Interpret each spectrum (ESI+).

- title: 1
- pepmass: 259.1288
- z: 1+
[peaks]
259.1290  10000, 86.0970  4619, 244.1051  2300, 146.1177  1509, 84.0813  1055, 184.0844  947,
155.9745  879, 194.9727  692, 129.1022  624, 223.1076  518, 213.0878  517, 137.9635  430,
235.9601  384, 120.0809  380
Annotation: Ion C11H19N2O5+, likely [M+H]+ of C11H18N2O5; structure open. Estimated probability 0.78. Elutes at 13.1 min.
Assigned peaks: m/z 84.0813 C5H10N+ (C6H9NO5 lost); m/z 86.0970 C5H12N+ (C6H7NO5 lost); m/z 120.0809 C8H10N+ (C3H9NO5 lost); m/z 129.1022 C6H13N2O+ (C5H6O4 lost); m/z 146.1177 C7H16NO2+ (C4H3NO3 lost); m/z 184.0844 C8H12N2O3+•; m/z 213.0878 C9H13N2O4+ (C2H6O lost); m/z 223.1076 C11H15N2O3+ (2 H2O lost); m/z 244.1051 C10H16N2O5+•; m/z 259.1290 C11H19N2O5+ (precursor)

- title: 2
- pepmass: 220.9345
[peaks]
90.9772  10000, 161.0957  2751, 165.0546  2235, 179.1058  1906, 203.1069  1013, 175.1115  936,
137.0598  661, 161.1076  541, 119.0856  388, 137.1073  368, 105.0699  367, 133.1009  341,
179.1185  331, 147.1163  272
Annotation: No annotation. Elutes at 13.2 min.

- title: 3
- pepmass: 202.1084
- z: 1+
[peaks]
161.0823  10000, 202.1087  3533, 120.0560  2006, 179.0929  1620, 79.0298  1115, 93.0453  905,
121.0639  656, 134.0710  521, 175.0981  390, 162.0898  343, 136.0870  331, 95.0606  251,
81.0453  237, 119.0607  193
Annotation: Ion formula C10H12N5+; adduct and structure open. Estimated probability 0.99. Elutes at 11.4 min.
Assigned peaks: m/z 79.0298 C4H3N2+ (C6H9N3 lost); m/z 93.0453 C5H5N2+ (C5H7N3 lost); m/z 120.0560 C6H6N3+ (C4H6N2 lost); m/z 134.0710 C7H8N3+ (C3H4N2 lost); m/z 161.0823 C8H9N4+ (C2H3N lost); m/z 202.1087 C10H12N5+ (precursor)

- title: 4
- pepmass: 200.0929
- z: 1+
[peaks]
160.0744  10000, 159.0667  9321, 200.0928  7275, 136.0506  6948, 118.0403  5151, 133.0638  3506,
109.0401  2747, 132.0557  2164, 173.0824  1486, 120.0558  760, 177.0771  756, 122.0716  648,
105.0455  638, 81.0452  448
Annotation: Ion formula C10H10N5+; adduct and structure open. Estimated probability 0.93. Elutes at 11.9 min.
Assigned peaks: m/z 81.0452 C4H5N2+ (C6H5N3 lost); m/z 105.0455 C6H5N2+ (C4H5N3 lost); m/z 118.0403 C6H4N3+ (C4H6N2 lost); m/z 120.0558 C6H6N3+ (C4H4N2 lost); m/z 122.0716 C6H8N3+ (C4H2N2 lost); m/z 132.0557 C7H6N3+ (C3H4N2 lost); m/z 133.0638 C7H7N3+•; m/z 159.0667 C8H7N4+ (C2H3N lost); m/z 160.0744 C8H8N4+•; m/z 173.0824 C9H9N4+ (HCN lost); m/z 200.0928 C10H10N5+ (precursor)

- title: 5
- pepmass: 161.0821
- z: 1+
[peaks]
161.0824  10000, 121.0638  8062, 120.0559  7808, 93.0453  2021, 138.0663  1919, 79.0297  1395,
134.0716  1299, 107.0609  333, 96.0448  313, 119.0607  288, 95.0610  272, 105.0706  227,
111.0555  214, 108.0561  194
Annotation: Ion formula C8H9N4+; adduct and structure open. Estimated probability 1.00. Elutes at 11.7 min.
Assigned peaks: m/z 79.0297 C4H3N2+ (C4H6N2 lost); m/z 93.0453 C5H5N2+ (C3H4N2 lost); m/z 107.0609 C6H7N2+ (C2H2N2 lost); m/z 120.0559 C6H6N3+ (C2H3N lost); m/z 121.0638 C6H7N3+•; m/z 134.0716 C7H8N3+ (HCN lost); m/z 161.0824 C8H9N4+ (precursor)

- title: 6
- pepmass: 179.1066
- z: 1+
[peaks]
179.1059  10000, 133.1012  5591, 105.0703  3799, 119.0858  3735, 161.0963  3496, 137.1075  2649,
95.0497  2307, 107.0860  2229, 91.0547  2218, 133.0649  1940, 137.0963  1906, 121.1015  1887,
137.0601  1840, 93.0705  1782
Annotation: Ion formula C11H15O2+; adduct and structure open. Estimated probability 1.00. Elutes at 14.0 min.
Assigned peaks: m/z 91.0547 C7H7+ (C4H8O2 lost); m/z 93.0705 C7H9+ (C4H6O2 lost); m/z 95.0497 C6H7O+ (C5H8O lost); m/z 105.0703 C8H9+ (C3H6O2 lost); m/z 107.0860 C8H11+ (C3H4O2 lost); m/z 119.0858 C9H11+ (C2H4O2 lost); m/z 133.0649 C9H9O+ (C2H6O lost); m/z 137.0601 C8H9O2+ (C3H6 lost); m/z 137.0963 C9H13O+ (C2H2O lost); m/z 161.0963 C11H13O+ (H2O lost); m/z 179.1059 C11H15O2+ (precursor)

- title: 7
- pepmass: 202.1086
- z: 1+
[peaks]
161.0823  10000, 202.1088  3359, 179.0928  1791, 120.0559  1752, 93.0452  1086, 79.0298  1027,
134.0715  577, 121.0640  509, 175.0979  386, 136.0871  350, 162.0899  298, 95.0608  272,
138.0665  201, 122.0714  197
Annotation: Ion formula C10H12N5+; adduct and structure open. Estimated probability 0.99. Elutes at 11.7 min.
Assigned peaks: m/z 79.0298 C4H3N2+ (C6H9N3 lost); m/z 93.0452 C5H5N2+ (C5H7N3 lost); m/z 120.0559 C6H6N3+ (C4H6N2 lost); m/z 134.0715 C7H8N3+ (C3H4N2 lost); m/z 161.0823 C8H9N4+ (C2H3N lost); m/z 202.1088 C10H12N5+ (precursor)

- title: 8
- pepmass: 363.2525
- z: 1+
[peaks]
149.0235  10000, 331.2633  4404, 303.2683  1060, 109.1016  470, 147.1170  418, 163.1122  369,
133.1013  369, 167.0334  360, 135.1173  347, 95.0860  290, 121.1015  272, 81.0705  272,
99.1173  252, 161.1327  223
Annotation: Ion formula C22H35O4+; adduct and structure open. Likely class: Benzene and substituted derivatives. Estimated probability 1.00. Elutes at 11.3 min.
Assigned peaks: m/z 109.1016 C8H13+; m/z 147.1170 C11H15+; m/z 149.0235 C8H5O3+

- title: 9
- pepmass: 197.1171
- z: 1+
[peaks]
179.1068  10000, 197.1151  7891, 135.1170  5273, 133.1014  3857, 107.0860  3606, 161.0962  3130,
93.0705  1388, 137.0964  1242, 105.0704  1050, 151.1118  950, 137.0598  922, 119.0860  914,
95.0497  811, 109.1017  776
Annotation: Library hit: Loliolide; C11H16O3; [M+H]+; C12=CC(=O)OC1(C)CC(O)CC2(C)C. (Benzofurans). Elutes at 13.5 min.
Assigned peaks: m/z 93.0705 C7H9+ (C4H8O3 lost); m/z 95.0497 C6H7O+ (C5H10O2 lost); m/z 105.0704 C8H9+ (C3H8O3 lost); m/z 107.0860 C8H11+ (C3H6O3 lost); m/z 109.1017 C8H13+ (C3H4O3 lost); m/z 119.0860 C9H11+ (C2H6O3 lost); m/z 135.1170 C10H15+ (CH2O3 lost); m/z 137.0598 C8H9O2+ (C3H8O lost); m/z 137.0964 C9H13O+ (C2H4O2 lost); m/z 151.1118 C10H15O+ (CH2O2 lost); m/z 161.0962 C11H13O+ (2 H2O lost); m/z 179.1068 C11H15O2+ (H2O lost)

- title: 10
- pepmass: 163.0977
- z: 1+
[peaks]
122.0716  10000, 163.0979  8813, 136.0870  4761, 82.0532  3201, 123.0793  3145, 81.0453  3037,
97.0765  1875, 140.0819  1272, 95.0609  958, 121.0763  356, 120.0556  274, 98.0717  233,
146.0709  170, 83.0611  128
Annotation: Ion formula C8H11N4+; adduct and structure open. Estimated probability 1.00. Elutes at 11.7 min.
Assigned peaks: m/z 81.0453 C4H5N2+ (C4H6N2 lost); m/z 95.0609 C5H7N2+ (C3H4N2 lost); m/z 97.0765 C5H9N2+ (C3H2N2 lost); m/z 122.0716 C6H8N3+ (C2H3N lost); m/z 123.0793 C6H9N3+•; m/z 136.0870 C7H10N3+ (HCN lost); m/z 163.0979 C8H11N4+ (precursor)

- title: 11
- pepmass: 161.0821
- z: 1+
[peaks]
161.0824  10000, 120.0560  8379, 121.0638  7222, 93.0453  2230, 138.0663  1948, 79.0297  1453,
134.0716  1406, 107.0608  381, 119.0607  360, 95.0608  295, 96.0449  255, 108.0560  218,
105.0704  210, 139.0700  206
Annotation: Ion formula C8H9N4+; adduct and structure open. Estimated probability 1.00. Elutes at 11.3 min.
Assigned peaks: m/z 79.0297 C4H3N2+ (C4H6N2 lost); m/z 93.0453 C5H5N2+ (C3H4N2 lost); m/z 107.0608 C6H7N2+ (C2H2N2 lost); m/z 119.0607 C7H7N2+ (CH2N2 lost); m/z 120.0560 C6H6N3+ (C2H3N lost); m/z 121.0638 C6H7N3+•; m/z 134.0716 C7H8N3+ (HCN lost); m/z 161.0824 C8H9N4+ (precursor)

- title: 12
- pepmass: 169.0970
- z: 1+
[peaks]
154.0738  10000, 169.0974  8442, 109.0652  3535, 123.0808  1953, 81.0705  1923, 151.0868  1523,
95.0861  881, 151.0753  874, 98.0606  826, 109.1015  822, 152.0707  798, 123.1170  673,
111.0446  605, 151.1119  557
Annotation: Ion C8H13N2O2+, likely [M+H]+ of C8H12N2O2; structure open. Estimated probability 0.92. Elutes at 13.9 min.
Assigned peaks: m/z 81.0705 C6H9+ (C2H4N2O2 lost); m/z 95.0861 C7H11+ (CH2N2O2 lost); m/z 98.0606 C5H8NO+ (C3H5NO lost); m/z 109.0652 C7H9O+ (CH4N2O lost); m/z 111.0446 C6H7O2+ (C2H6N2 lost); m/z 151.0868 C8H11N2O+ (H2O lost); m/z 152.0707 C8H10NO2+ (NH3 lost); m/z 154.0738 C7H10N2O2+•; m/z 169.0974 C8H13N2O2+ (precursor)

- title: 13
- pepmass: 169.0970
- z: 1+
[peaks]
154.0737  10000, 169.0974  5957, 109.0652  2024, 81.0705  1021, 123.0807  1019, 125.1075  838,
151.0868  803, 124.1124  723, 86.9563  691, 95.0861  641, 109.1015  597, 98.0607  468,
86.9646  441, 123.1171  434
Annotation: Ion C8H13N2O2+, likely [M+H]+ of C8H12N2O2; structure open. Estimated probability 0.90. Elutes at 13.5 min.
Assigned peaks: m/z 81.0705 C6H9+ (C2H4N2O2 lost); m/z 95.0861 C7H11+ (CH2N2O2 lost); m/z 98.0607 C5H8NO+ (C3H5NO lost); m/z 109.0652 C7H9O+ (CH4N2O lost); m/z 125.1075 C7H13N2+ (CO2 lost); m/z 151.0868 C8H11N2O+ (H2O lost); m/z 154.0737 C7H10N2O2+•; m/z 169.0974 C8H13N2O2+ (precursor)

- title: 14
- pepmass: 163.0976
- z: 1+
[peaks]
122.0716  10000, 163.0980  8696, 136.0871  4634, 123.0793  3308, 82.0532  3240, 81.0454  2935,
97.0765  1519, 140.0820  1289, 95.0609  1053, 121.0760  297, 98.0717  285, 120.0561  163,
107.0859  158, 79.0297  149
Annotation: Ion formula C8H11N4+; adduct and structure open. Estimated probability 1.00. Elutes at 11.3 min.
Assigned peaks: m/z 81.0454 C4H5N2+ (C4H6N2 lost); m/z 95.0609 C5H7N2+ (C3H4N2 lost); m/z 97.0765 C5H9N2+ (C3H2N2 lost); m/z 122.0716 C6H8N3+ (C2H3N lost); m/z 123.0793 C6H9N3+•; m/z 136.0871 C7H10N3+ (HCN lost); m/z 163.0980 C8H11N4+ (precursor)

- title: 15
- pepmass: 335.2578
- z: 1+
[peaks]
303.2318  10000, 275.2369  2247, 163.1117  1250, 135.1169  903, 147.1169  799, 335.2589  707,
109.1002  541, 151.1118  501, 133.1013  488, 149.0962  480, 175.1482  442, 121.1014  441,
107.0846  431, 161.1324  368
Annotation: Ion C21H35O3+, likely [M+H]+ of C21H34O3; structure open. Estimated probability 0.90. Elutes at 11.0 min.
Assigned peaks: m/z 135.1169 C10H15+; m/z 147.1169 C11H15+ (C10H20O3 lost); m/z 149.0962 C10H13O+ (C11H22O2 lost); m/z 151.1118 C10H15O+ (C11H20O2 lost); m/z 163.1117 C11H15O+ (C10H20O2 lost); m/z 175.1482 C13H19+ (C8H16O3 lost); m/z 275.2369 C19H31O+ (C2H4O2 lost); m/z 303.2318 C20H31O2+ (CH4O lost); m/z 335.2589 C21H35O3+ (precursor)

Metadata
Source given for the study: environmental samples
Acquired on: Q Exactive
Method: DDA acquisition, positive mode
Material: seawater dissolved organic matter
Project: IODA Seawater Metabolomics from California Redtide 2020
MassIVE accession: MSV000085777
